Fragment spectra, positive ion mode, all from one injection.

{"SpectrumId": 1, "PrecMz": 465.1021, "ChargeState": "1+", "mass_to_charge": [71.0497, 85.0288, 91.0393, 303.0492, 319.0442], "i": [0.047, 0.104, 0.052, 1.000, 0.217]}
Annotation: [M+H]+, C21H20O12, c1c(-c2oc3cc(O)cc(O)c3c(=O)c2OC2OC(CO)C(O)C(O)C2O)ccc(O)c1O, Hyperoside [level 2] Could also be Isoquercitroside (O=c1c(OC2OC(C(O)CO)C(O)C2O)c(-c2ccc(O)c(O)c2)oc2cc(O)cc(O)c12). Class: Phenylpropanoids and polyketides > Flavonoids. RT = 4.5 min.
Peak formulas, by exact mass: 303.0492 C15H11O7+; 91.0393 C3H7O3+; 85.0288 C4H5O2+

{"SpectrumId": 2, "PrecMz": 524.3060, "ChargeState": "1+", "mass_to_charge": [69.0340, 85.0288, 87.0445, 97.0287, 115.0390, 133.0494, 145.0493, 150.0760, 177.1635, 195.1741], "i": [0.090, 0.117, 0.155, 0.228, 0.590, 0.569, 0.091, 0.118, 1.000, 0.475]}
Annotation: [M+NH4]+ of C24H42O11; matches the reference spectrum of CC(O)C=CC1C(C)CC(OC2OC(COC3OCC(O)(CO)C3O)C(O)C(O)C2O)CC1(C)C. No standard was run, so an isomer is possible. RT = 4.7 min.
Peak formulas, by exact mass: 195.1741 C13H23O+; 177.1635 C13H21+; 150.0760 C5H12NO4+; 145.0493 C6H9O4+; 133.0494 C5H9O4+; 115.0390 C5H7O3+; 97.0287 C5H5O2+; 87.0445 C4H7O2+; 85.0288 C4H5O2+

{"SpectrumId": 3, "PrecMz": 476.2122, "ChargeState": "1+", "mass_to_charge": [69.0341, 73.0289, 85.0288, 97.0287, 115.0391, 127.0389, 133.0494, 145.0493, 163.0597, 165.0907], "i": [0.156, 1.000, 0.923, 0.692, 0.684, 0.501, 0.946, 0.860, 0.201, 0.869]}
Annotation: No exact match. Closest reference: Glucopyranoside, 2-phenylethyl 2-O-beta-D-xylopyranosyl-, OCC1OC(OCCc2ccccc2)C(OC2OCC(O)C(O)C2O)C(O)C1O ([M+NH4]+ 434.2021), shifted by +42.0106 (+C2H2O). Ion C21H34NO11+, neutral C21H30O11. The scaffold is a hypothesis. RT = 4.7 min.
Peak formulas, by exact mass: 163.0597 C6H11O5+; 145.0493 C6H9O4+; 133.0494 C5H9O4+; 115.0391 C5H7O3+; 97.0287 C5H5O2+; 85.0288 C4H5O2+; 73.0289 C3H5O2+; 69.0341 C4H5O+

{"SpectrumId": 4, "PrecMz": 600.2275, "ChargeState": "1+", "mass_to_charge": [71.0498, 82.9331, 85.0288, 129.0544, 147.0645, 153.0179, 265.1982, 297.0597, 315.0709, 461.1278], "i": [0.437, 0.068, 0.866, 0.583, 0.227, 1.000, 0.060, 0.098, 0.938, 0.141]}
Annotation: C27H38NO14+; most likely C27H34O14 as [M+NH4]+. No structure assigned. Confidence 0.98. RT = 4.6 min.
Peak formulas, by exact mass: 461.1278 C19H25O13+; 315.0709 C13H15O9+; 297.0597 C13H13O8+; 153.0179 C7H5O4+; 147.0645 C6H11O4+; 129.0544 C6H9O3+; 85.0288 C4H5O2+; 71.0498 C4H7O+

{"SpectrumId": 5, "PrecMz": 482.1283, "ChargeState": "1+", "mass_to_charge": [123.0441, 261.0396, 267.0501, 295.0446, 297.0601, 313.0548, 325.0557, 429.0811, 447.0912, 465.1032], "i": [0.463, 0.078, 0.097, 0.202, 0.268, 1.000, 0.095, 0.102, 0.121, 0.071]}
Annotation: C21H24NO12+; most likely C21H20O12 as [M+NH4]+. No structure assigned. Class: Flavonoids. Confidence 0.99. RT = 2.8 min.
Peak formulas, by exact mass: 465.1032 C21H21O12+ (loss of NH3); 447.0912 C21H19O11+ (loss of H2O + NH3); 429.0811 C21H17O10+ (loss of 2 H2O + NH3); 325.0557 C14H13O9+; 313.0548 C13H13O9+; 297.0601 C13H13O8+; 295.0446 C13H11O8+; 267.0501 C12H11O7+; 261.0396 C13H9O6+; 123.0441 C7H7O2+

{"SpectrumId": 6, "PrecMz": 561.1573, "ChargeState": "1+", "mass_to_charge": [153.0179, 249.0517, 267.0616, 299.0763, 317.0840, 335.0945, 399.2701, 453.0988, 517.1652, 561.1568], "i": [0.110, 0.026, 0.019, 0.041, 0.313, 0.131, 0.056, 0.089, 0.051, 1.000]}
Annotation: C25H30NaO13+; most likely C25H30O13 as [M+Na]+. No structure assigned. Confidence 0.94. RT = 4.8 min.
Peak formulas, by exact mass: 561.1568 C25H30NaO13+ (precursor); 453.0988 C18H22NaO12+; 335.0945 C11H20NaO10+; 317.0840 C11H18NaO9+; 299.0763 C13H15O8+; 267.0616 C14H12NaO4+; 249.0517 C14H10NaO3+; 153.0179 C7H5O4+
Ranked candidates for C25H30O13 [M+Na]+: 15% O=C(OCc1ccccc1)c1c(O)cccc1OC1OC(COC2OCC(O)C(O)C2O)C(O)C(O)C1O (in silico); 8% O=C(OCc1ccccc1)c1c(O)cccc1OC1OC(COC2OCC(O)(CO)C2O)C(O)C(O)C1O; 77% not listed

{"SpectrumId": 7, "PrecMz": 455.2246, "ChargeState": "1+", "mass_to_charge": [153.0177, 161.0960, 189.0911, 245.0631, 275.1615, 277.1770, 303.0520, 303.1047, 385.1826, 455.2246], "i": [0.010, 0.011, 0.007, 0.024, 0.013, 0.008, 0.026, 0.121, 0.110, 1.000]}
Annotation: C21H36NaO9+; most likely C21H36O9 as [M+Na]+. No structure assigned. Confidence 0.94. RT = 4.7 min.
Peak formulas, by exact mass: 455.2246 C21H36NaO9+ (precursor); 385.1826 C17H30NaO8+ (loss of C4H6O); 303.1047 C11H20NaO8+; 277.1770 C15H26NaO3+; 275.1615 C15H24NaO3+; 245.0631 C8H14NaO7+; 189.0911 C12H13O2+; 161.0960 C11H13O+; 153.0177 C7H5O4+

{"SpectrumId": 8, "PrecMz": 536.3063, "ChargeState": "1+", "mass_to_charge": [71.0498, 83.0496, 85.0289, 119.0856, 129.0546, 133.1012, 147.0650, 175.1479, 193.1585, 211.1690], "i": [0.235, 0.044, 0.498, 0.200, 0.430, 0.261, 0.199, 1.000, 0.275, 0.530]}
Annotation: C25H46NO11+; most likely C25H42O11 as [M+NH4]+. No structure assigned. Confidence 0.99. RT = 4.6 min.
Peak formulas, by exact mass: 211.1690 C13H23O2+; 193.1585 C13H21O+; 175.1479 C13H19+; 147.0650 C6H11O4+; 133.1012 C10H13+; 129.0546 C6H9O3+; 119.0856 C9H11+; 85.0289 C4H5O2+; 83.0496 C5H7O+; 71.0498 C4H7O+

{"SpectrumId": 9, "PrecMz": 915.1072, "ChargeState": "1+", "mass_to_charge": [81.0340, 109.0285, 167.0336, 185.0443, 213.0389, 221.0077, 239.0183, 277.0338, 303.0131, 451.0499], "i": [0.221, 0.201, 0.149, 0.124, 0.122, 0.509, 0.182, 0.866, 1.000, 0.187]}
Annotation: Composition C39H31O26+; not identified further. Class: Tannins. Confidence 0.96. RT = 3.6 min.
Peak formulas, by exact mass: 451.0499 C19H15O13+; 277.0338 C13H9O7+; 239.0183 C10H7O7+; 213.0389 C9H9O6+; 185.0443 C8H9O5+; 167.0336 C8H7O4+; 109.0285 C6H5O2+; 81.0340 C5H5O+

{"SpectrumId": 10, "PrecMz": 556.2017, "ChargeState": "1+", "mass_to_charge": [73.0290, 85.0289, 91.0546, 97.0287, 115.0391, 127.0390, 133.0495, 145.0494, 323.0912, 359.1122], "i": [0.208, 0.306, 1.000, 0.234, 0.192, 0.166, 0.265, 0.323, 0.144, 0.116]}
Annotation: C25H34NO13+; most likely C25H30O13 as [M+NH4]+. No structure assigned. Confidence 0.97. RT = 4.8 min.
Peak formulas, by exact mass: 359.1122 C19H19O7+; 145.0494 C6H9O4+; 133.0495 C5H9O4+; 115.0391 C5H7O3+; 97.0287 C5H5O2+; 91.0546 C7H7+; 85.0289 C4H5O2+; 73.0290 C3H5O2+
Ranked candidates for C25H30O13 [M+NH4]+: 8% O=C(OCc1ccccc1)c1cc(O)ccc1OC1OC(COC2OCC(O)C(O)C2O)C(O)C(O)C1O (in silico); 5% O=C(OCc1ccccc1)c1c(O)cccc1OC1OC(COC2OCC(O)C(O)C2O)C(O)C(O)C1O (in silico); 4% O=C(OCc1ccccc1)c1ccc(OC2OC(COC3OCC(O)C(O)C3O)C(O)C(O)C2O)cc1O; 83% not listed

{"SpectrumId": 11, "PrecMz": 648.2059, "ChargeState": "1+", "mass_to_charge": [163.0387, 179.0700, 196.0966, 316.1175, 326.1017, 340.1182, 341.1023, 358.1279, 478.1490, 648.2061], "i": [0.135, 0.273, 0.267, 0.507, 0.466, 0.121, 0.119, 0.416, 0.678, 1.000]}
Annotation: C34H34NO12+; most likely C34H33NO12 as [M+H]+. No structure assigned. Confidence 0.94. RT = 3.5 min.
Peak formulas, by exact mass: 648.2061 C34H34NO12+ (precursor); 478.1490 C26H24NO8+; 358.1279 C19H20NO6+; 341.1023 C19H17O6+; 340.1182 C19H18NO5+; 326.1017 C18H16NO5+; 316.1175 C17H18NO5+; 196.0966 C10H14NO3+; 179.0700 C10H11O3+; 163.0387 C9H7O3+

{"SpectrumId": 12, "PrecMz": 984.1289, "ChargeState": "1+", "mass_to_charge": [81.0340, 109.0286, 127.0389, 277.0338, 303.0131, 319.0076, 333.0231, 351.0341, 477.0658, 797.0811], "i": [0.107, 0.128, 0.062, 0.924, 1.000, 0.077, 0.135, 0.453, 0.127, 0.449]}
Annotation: Composition C42H34NO27+; not identified further. Class: Tannins. Confidence 0.98. RT = 4.3 min.
Peak formulas, by exact mass: 797.0811 C35H25O22+; 477.0658 C21H17O13+; 351.0341 C15H11O10+; 333.0231 C15H9O9+; 277.0338 C13H9O7+; 109.0286 C6H5O2+; 81.0340 C5H5O+
Ranked candidates for C42H30O27 [M+NH4]+: 8% COC(=O)C(=O)CC1C(=O)OC2C3COC(=O)c4cc(O)c(O)c(O)c4-c4c(cc(O)c(O)c4O)C(=O)OC2C(OC(=O)c2cc(O)c(O)c4c2C1C(=O)O4)C(OC(=O)c1cc(O)c(O)c(O)c1)O3; 4% COC(=O)C1(O)C(=O)C2=C3C(=O)OC(C2O)C(C2OC(=O)c4cc(O)c(O)c(O)c4-c4c(cc(O)c(O)c4O)C(=O)OCC2OC(=O)c2cc(O)c(O)c(O)c2)OC(=O)c2cc(O)c(O)c(O)c2C31; 88% not listed

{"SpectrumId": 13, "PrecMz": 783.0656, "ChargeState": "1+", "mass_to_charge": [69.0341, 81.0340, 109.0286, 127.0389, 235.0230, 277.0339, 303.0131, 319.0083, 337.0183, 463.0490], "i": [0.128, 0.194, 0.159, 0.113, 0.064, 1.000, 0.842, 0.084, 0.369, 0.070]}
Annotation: C34H23O22+; most likely C34H22O22 as [M+H]+. No structure assigned. Class: Tannins. Confidence 0.72. RT = 4.2 min.
Peak formulas, by exact mass: 463.0490 C20H15O13+; 337.0183 C14H9O10+; 277.0339 C13H9O7+; 235.0230 C11H7O6+; 109.0286 C6H5O2+; 81.0340 C5H5O+; 69.0341 C4H5O+

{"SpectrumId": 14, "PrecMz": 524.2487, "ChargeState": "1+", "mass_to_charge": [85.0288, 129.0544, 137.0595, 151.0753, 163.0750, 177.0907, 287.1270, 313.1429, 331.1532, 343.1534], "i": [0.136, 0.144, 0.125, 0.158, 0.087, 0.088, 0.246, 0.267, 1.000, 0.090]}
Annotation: Icariside E4, C26H34O10, [M+NH4]+, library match (level 2). SMILES COc1cc(C2Oc3c(OC)cc(CCCO)cc3C2CO)ccc1OC1OC(C)C(O)C(O)C1O No standard was run, so an isomer is possible. Compound class: Phenylpropanoids and polyketides > 2-arylbenzofuran flavonoids. RT = 4.8 min.
Peak formulas, by exact mass: 343.1534 C20H23O5+; 331.1532 C19H23O5+; 313.1429 C19H21O4+; 287.1270 C17H19O4+; 177.0907 C11H13O2+; 163.0750 C10H11O2+; 151.0753 C9H11O2+; 137.0595 C8H9O2+; 129.0544 C6H9O3+; 85.0288 C4H5O2+

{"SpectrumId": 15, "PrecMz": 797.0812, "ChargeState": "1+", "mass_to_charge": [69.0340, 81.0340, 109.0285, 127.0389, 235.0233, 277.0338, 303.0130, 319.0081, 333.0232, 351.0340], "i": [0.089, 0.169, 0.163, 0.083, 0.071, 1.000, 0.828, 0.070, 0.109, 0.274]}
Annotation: Composition C35H25O22+; not identified further. Class: Tannins. Confidence 0.96. RT = 4.2 min.
Peak formulas, by exact mass: 351.0340 C15H11O10+; 333.0232 C15H9O9+; 277.0338 C13H9O7+; 235.0233 C11H7O6+; 109.0285 C6H5O2+; 81.0340 C5H5O+; 69.0340 C4H5O+

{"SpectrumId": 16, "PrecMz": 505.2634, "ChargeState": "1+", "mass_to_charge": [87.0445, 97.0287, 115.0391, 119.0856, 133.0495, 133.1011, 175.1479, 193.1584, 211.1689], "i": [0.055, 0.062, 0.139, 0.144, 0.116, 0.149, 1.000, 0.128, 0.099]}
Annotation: Composition C24H41O11+; not identified further. Confidence 0.98. RT = 4.3 min.
Peak formulas, by exact mass: 211.1689 C13H23O2+; 193.1584 C13H21O+; 175.1479 C13H19+; 133.1011 C10H13+; 133.0495 C5H9O4+; 119.0856 C9H11+; 115.0391 C5H7O3+; 97.0287 C5H5O2+; 87.0445 C4H7O2+

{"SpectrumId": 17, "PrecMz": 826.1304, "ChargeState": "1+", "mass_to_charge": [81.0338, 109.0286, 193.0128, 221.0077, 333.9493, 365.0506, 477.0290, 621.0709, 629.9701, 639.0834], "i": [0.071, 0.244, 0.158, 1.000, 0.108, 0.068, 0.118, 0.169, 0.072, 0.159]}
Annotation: C33H32NO24+; most likely C33H28O24 as [M+NH4]+. No structure assigned. Class: Tannins. Confidence 0.93. RT = 2.5 min.
Peak formulas, by exact mass: 639.0834 C26H23O19+; 621.0709 C26H21O18+; 477.0290 C20H13O14+; 365.0506 C16H13O10+; 193.0128 C9H5O5+; 109.0286 C6H5O2+; 81.0338 C5H5O+
Ranked candidates for C33H28O24 [M+NH4]+: 12% O=C(OC1OC(CO)C2OC(=O)C34CC(=O)C(O)(OC35C(=O)OC3C(O)COC35O)C3(O)Oc5c(O)c(O)cc(c5C34)C(=O)OC1C2O)c1cc(O)c(O)c(O)c1; 88% not listed

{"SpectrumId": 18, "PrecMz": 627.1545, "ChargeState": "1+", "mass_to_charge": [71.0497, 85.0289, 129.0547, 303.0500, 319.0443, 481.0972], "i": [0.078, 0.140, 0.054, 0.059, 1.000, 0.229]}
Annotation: C27H31O17+; most likely C27H30O17 as [M+H]+. No structure assigned. Class: Flavonoids. Confidence 0.95. RT = 4.4 min.
Peak formulas, by exact mass: 481.0972 C21H21O13+; 319.0443 C15H11O8+; 303.0500 C15H11O7+; 129.0547 C6H9O3+; 85.0289 C4H5O2+; 71.0497 C4H7O+

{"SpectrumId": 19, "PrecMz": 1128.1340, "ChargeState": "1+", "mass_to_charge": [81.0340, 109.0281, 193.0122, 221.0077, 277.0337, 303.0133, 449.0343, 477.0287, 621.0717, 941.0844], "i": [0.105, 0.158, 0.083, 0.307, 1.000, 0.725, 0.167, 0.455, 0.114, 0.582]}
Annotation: Unassigned. RT = 3.2 min

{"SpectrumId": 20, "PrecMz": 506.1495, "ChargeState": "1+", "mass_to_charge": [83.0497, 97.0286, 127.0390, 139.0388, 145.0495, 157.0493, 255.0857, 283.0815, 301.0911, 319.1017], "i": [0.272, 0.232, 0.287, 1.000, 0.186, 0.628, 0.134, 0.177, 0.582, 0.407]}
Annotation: C20H28NO14+; most likely C20H24O14 as [M+NH4]+. No structure assigned. Confidence 0.99. RT = 2.4 min.
Peak formulas, by exact mass: 319.1017 C13H19O9+; 301.0911 C13H17O8+; 283.0815 C13H15O7+; 255.0857 C12H15O6+; 157.0493 C7H9O4+; 145.0495 C6H9O4+; 139.0388 C7H7O3+; 97.0286 C5H5O2+; 83.0497 C5H7O+

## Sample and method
Sample origin: Acer saccharum
Mass spectrometer: Orbitrap Fusion
Setting: botanical garden, adult live plants
Material: leaf
Dataset: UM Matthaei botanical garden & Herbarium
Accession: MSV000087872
